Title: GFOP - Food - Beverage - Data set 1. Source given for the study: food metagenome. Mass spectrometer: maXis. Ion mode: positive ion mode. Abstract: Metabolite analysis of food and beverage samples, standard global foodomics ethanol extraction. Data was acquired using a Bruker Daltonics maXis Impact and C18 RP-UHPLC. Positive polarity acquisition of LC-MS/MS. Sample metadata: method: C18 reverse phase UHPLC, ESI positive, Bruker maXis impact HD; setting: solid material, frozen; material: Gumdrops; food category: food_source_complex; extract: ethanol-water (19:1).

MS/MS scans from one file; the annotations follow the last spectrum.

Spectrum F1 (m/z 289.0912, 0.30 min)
127.038:1000 [C6H7O3+] 109.027:433 [C6H5O2+] 99.043:121 [C5H7O2+] 97.027:114 [C5H5O2+] 81.034:94 [C5H5O+] 128.041:65 145.048:61 [C6H9O4+] 85.028:53 [C4H5O2+] 110.032:48 199.058:32 123.043:28 135.044:27 129.044:26 169.048:25 111.041:21 69.033:21 151.039:20.
Spectrum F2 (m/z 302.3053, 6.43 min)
302.305:1000 [C18H40NO2+ precursor] 284.294:160 [C18H38NO+] 106.086:117 88.075:50 258.276:46.
Spectrum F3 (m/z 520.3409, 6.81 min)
184.073:1000 [C5H15NO4P+] 520.339:237 [C26H51NO7P+ precursor] 104.107:218 [C5H14NO+] 125.000:81 [C2H6O4P+] 86.096:46 [C5H12N+] 502.326:45 [C26H49NO6P+] 258.110:41 185.075:34 166.056:19 337.270:19.
Spectrum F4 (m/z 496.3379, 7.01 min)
184.073:1000 [C5H15NO4P+] 496.342:185 [C24H51NO7P+ precursor] 104.107:182 [C5H14NO+] 185.077:76 313.271:66 [C19H37O3+] 124.998:48 258.107:45 86.095:42 [C5H12N+].
Spectrum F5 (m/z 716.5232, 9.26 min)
575.504:1000 576.508:386 577.516:291 [C37H69O4+] 578.518:94 239.235:75 [C16H31O+] 313.273:49 306.276:46 [C20H36NO+] 263.237:44 95.086:29 137.135:25 123.116:24 337.271:23 184.073:22 81.069:21 280.262:21 573.493:20 265.256:20 109.101:20 282.280:20 135.112:19 304.266:19 308.295:18 161.133:18 314.276:15 121.100:15 579.508:14 133.102:14 83.086:14 111.116:11 716.525:10 [C39H75NO8P+ precursor] 597.487:10 339.279:10 575.372:10 149.128:10.
Spectrum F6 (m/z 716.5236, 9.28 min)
575.503:1000 576.507:431 577.515:141 [C37H69O4+] 239.236:43 [C16H31O+] 263.235:43 [C18H31O+] 306.280:41 578.521:39 337.274:35 95.085:34 313.271:29 109.100:27 123.116:21 137.131:19 282.281:16 81.070:15 307.283:13 135.115:12 240.239:11 308.294:11.
Spectrum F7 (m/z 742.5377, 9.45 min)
601.519:1000 306.279:995 602.523:454 603.532:259 [C39H71O4+] 307.282:194 604.539:77 265.250:69 [C18H33O+] 164.008:65 337.273:64 308.292:63 [C20H38NO+] 263.236:63 [C18H31O+] 599.501:59 [C39H67O4+] 576.508:48 739.510:47 339.289:45 598.492:45 [C35H69NO4P+] 95.084:42 [C7H11+] 109.100:37 696.467:32 135.115:29 123.116:28 121.100:28 600.510:23 83.084:21 575.507:21 120.965:21 338.280:20 149.132:19 81.069:18 97.100:17 247.243:17 266.257:16 740.512:16 309.297:15 577.510:14 264.240:14.
Spectrum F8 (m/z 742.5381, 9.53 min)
601.519:1000 602.523:466 306.279:362 603.531:169 [C39H71O4+] 307.282:85 265.253:68 308.293:50 [C20H38NO+] 337.274:46 263.238:46 604.535:44 339.290:37 135.117:36 95.085:34 109.101:32 149.132:22 137.131:22 121.101:21 123.116:21 164.008:20 599.499:20 81.070:18 309.298:14 739.509:14 247.241:14 338.276:13 111.116:13 245.227:13 97.101:12 83.084:12 600.502:12 576.509:12 266.257:12 151.145:11 598.492:11 163.148:11 153.128:11.
Spectrum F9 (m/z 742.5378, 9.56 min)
601.520:1000 602.523:436 306.278:277 [C20H36NO+] 603.530:153 [C39H71O4+] 307.282:62 263.237:60 265.252:60 [C18H33O+] 308.294:42 [C20H38NO+] 604.538:38 339.289:37 337.272:36 135.115:32 149.132:25 109.100:24 95.084:21 121.100:21 123.116:20 599.505:17 247.244:16 137.132:14 164.007:12 245.227:12 81.069:12 165.162:12 264.241:12 266.257:11 83.084:11 600.508:11 151.147:11 739.512:10 598.491:10.
Spectrum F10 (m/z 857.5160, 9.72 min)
283.018:1000 [C6H13NaO9P+] 857.516:248 [C43H79NaO13P+ precursor] 575.502:142 [C37H67O4+] 577.516:122 [C37H69O4+] 284.021:78 576.509:73 578.521:61 597.487:38 603.533:33 599.499:26 285.021:22 263.236:21 301.032:19 265.008:17 598.489:17 239.236:17 804.553:16 95.085:12 615.487:12 415.217:10.
Spectrum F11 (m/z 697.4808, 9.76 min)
599.502:1000 [C39H67O4+] 600.505:480 263.237:223 337.274:216 601.514:146 [C39H69O4+] 109.102:92 155.006:60 95.085:57 [C7H11+] 245.225:57 [C18H29+] 338.280:48 597.481:38 602.518:37 161.127:36 184.072:35 107.082:35 137.134:34 149.131:34 81.069:33 123.114:33 133.099:33 311.294:33.
Spectrum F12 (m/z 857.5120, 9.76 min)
283.018:1000 [C6H13NaO9P+] 857.516:254 [C43H79NaO13P+ precursor] 575.503:138 577.516:83 [C37H69O4+] 576.506:75 284.022:74 597.483:43 578.522:40 603.535:25 265.004:25 285.021:20 301.027:19 599.500:16 598.486:16 415.219:16 203.052:15 239.236:12 615.497:11 804.554:10.
Spectrum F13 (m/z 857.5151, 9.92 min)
283.018:1000 [C6H13NaO9P+] 857.517:255 [C43H79NaO13P+ precursor] 575.503:156 576.507:91 577.515:77 284.023:73 597.485:50 [C39H65O4+] 603.536:29 265.010:25 598.495:24 578.521:24 285.022:14 599.501:13 415.222:13 95.085:11 601.277:11 263.234:11.
Spectrum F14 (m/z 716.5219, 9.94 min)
575.502:1000 [C37H67O4+] 576.506:377 577.513:131 239.237:67 [C16H31O+] 599.505:59 263.236:59 [C18H31O+] 621.485:56 184.072:53 [C5H15NO4P+] 306.278:49 [C20H36NO+] 337.273:44 [C21H37O3+] 123.116:42 [C9H15+] 313.270:33 282.278:32 95.085:29 578.523:26 600.513:26 137.131:22 81.068:21 240.238:20 109.101:20 151.146:17 135.116:15 622.490:15 221.229:13 120.966:13 163.147:12 161.130:12 175.148:12 97.101:12 338.273:11 133.102:11 439.222:11 576.387:10.
Spectrum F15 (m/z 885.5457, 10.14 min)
283.018:1000 [C6H13NaO9P+] 885.549:253 [C45H83NaO13P+ precursor] 603.534:128 [C39H71O4+] 883.534:98 604.539:82 284.023:65 601.523:49 625.528:47 881.749:28 882.760:26 882.523:24 441.227:23 605.551:22 719.465:21 285.025:21 286.984:21 883.439:19 621.484:18 247.243:17 600.511:17 268.006:17 266.254:16 624.481:15 883.758:15.
Spectrum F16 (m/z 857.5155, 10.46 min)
283.018:1000 [C6H13NaO9P+] 857.514:199 [C43H79NaO13P+ precursor] 575.503:136 576.506:84 601.520:66 597.485:55 [C39H65O4+] 577.519:51 284.021:49 285.022:27 598.493:23 602.526:21 265.009:21 599.506:21 615.491:20 301.029:18 578.523:17 855.751:16 415.221:12 603.523:12 190.904:10 633.507:10.
Spectrum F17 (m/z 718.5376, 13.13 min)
577.519:1000 578.522:485 579.528:106 306.277:69 [C20H36NO+] 265.250:67 [C18H33O+] 313.276:54 308.293:48 [C20H38NO+] 239.236:47 [C16H31O+] 339.287:47 [C21H39O3+] 575.502:45 [C37H67O4+] 623.501:39 576.501:36 95.086:36 135.114:34 461.206:30 109.100:29 307.278:27 247.242:26 123.115:22 437.206:22 121.100:20 314.279:20 83.085:20 621.479:20 340.293:19 149.131:16 120.964:15 436.292:15 580.525:14 601.519:13.

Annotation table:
F1 (289.0912): Composition C12H17O8+; not identified further.
F2 (302.3053): Composition C18H40NO2+; not identified further.
F3 (520.3409): LPC 18:2, C26H50NO7P, [M+H]+; lysophosphatidylcholine by its class-specific fragments. The chain is known only by its carbons and double bonds.
F4 (496.3379): Fragments are those of a lysophosphatidylcholine. Mass fits LPC 16:0, C24H50NO7P, as [M+H]+.
F5 (716.5232): phosphatidylethanolamine; PE 34:2; C39H74NO8P; [M+H]+.
F6 (716.5236): [M+H]+ of PE 34:2, C39H74NO8P (rule-based lipid annotation).
F7 (742.5377): Lipid: PE 36:3 (C41H76NO8P, [M+H]+). Sum composition; the individual chains are not resolved.
F8 (742.5381): Fragments are those of a phosphatidylethanolamine. Mass fits PE 36:3, C41H76NO8P, as [M+H]+. Only the total of carbons and double bonds is known.
F9 (742.5378): Fragments are those of a phosphatidylethanolamine. Mass fits PE 36:3, C41H76NO8P, as [M+H]+.
F10 (857.5160): C43H79NaO13P+; most likely C43H79O13P as [M+Na]+. No structure assigned.
F11 (697.4808): C39H70O8P+; most likely C39H69O8P as [M+H]+. No structure assigned.
F12 (857.5120): C43H79NaO13P+; most likely C43H79O13P as [M+Na]+. No structure assigned.
F13 (857.5151): C43H79NaO13P+; most likely C43H79O13P as [M+Na]+. No structure assigned.
F14 (716.5219): Composition C39H75NO8P+; not identified further.
F15 (885.5457): C45H83NaO13P+; most likely C45H83O13P as [M+Na]+. No structure assigned.
F16 (857.5155): C43H79NaO13P+; most likely C43H79O13P as [M+Na]+. No structure assigned.
F17 (718.5376): Fragments are those of a phosphatidylethanolamine. Mass fits PE 34:1, C39H76NO8P, as [M+H]+.
